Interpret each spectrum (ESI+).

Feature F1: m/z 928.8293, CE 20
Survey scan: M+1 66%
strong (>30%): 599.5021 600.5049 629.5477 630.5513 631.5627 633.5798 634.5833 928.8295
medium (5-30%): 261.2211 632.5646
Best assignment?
Lipid: TG 56:4 (C59H106O6, [M+NH4]+). tR 9.5 min.
Assigned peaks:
  m/z 261.2211 C18H29O+
  m/z 599.5021 C39H67O4+
  m/z 629.5477 C41H73O4+
  m/z 631.5627 C41H75O4+
  m/z 633.5798 C41H77O4+
  m/z 928.8295 C59H110NO6+ (precursor)

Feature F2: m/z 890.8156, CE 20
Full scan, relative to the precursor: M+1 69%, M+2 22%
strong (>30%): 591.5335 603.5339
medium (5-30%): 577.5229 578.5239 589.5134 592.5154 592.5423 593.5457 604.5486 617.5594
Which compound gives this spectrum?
triacylglycerol; TG 53:2; C56H104O6; [M+NH4]+. tR 9.5 min.
Assigned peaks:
  m/z 591.5335 C38H71O4+
  m/z 603.5339 C39H71O4+
  m/z 604.5486 C35H74NO6+

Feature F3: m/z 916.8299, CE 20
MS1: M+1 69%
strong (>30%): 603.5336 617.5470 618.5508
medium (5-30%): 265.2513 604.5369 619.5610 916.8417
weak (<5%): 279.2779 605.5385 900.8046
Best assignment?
[M+NH4]+ of TG 55:3, C58H106O6 (rule-based lipid annotation). Sum composition; the individual chains are not resolved. tR 9.5 min.
Assigned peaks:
  m/z 265.2513 C18H33O+
  m/z 603.5336 C39H71O4+
  m/z 617.5470 C40H73O4+
  m/z 916.8417 C58H110NO6+ (precursor)

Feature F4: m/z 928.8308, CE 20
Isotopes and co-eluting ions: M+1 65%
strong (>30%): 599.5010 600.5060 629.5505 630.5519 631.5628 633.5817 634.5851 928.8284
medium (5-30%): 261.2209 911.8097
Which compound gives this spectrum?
triacylglycerol; TG 56:4; C59H106O6; [M+NH4]+. tR 9.5 min.
Assigned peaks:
  m/z 261.2209 C18H29O+
  m/z 599.5010 C39H67O4+
  m/z 629.5505 C41H73O4+
  m/z 631.5628 C41H75O4+
  m/z 633.5817 C41H77O4+
  m/z 911.8097 C59H107O6+ loss of NH3
  m/z 928.8284 C59H110NO6+ (precursor)

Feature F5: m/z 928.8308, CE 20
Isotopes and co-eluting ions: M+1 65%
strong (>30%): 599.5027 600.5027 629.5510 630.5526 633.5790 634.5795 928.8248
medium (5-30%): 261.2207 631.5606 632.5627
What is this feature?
Formula only (level 4): ion C59H110NO6+; adduct uncertain. tR 9.5 min.
Assigned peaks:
  m/z 261.2207 C18H29O+
  m/z 599.5027 C39H67O4+
  m/z 629.5510 C41H73O4+
  m/z 633.5790 C41H77O4+
  m/z 634.5795 C40H76NO4+
  m/z 928.8248 C59H110NO6+ (precursor)

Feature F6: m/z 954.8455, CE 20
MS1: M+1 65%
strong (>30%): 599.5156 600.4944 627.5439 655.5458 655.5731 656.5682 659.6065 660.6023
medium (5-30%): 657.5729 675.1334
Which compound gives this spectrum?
Ion formula C61H112NO6+; adduct and structure open. Likely class: Glycerolipids. Confidence 0.96. tR 9.5 min.
Assigned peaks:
  m/z 660.6023 C43H80O4+•

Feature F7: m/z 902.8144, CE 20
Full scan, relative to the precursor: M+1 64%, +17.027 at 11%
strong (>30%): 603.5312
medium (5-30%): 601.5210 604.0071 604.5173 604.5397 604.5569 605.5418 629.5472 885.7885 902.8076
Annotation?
[M+NH4]+ of TG 54:3, C57H104O6 (rule-based lipid annotation). Sum composition; the individual chains are not resolved. tR 9.5 min.
Assigned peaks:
  m/z 601.5210 C39H69O4+
  m/z 603.5312 C39H71O4+
  m/z 604.5397 C39H72O4+•
  m/z 629.5472 C41H73O4+
  m/z 885.7885 C57H105O6+ loss of NH3
  m/z 902.8076 C57H108NO6+ (precursor)

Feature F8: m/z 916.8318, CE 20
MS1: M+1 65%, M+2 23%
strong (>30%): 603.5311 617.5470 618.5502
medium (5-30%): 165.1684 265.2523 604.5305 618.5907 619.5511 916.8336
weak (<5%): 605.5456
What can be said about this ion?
Ion formula C58H110NO6+; adduct and structure open. Likely class: Glycerolipids. Confidence 0.99. tR 9.5 min.
Assigned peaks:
  m/z 265.2523 C18H33O+
  m/z 603.5311 C39H71O4+
  m/z 604.5305 C38H70NO4+
  m/z 617.5470 C40H73O4+
  m/z 916.8336 C58H110NO6+ (precursor)

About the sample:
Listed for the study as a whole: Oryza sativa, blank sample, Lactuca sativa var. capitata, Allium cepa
MS platform: Waters Xevo G2 Q-Tof
Run details: tissue: seed; organism: Brassica napus; cultivar: Kizakino natane
Title: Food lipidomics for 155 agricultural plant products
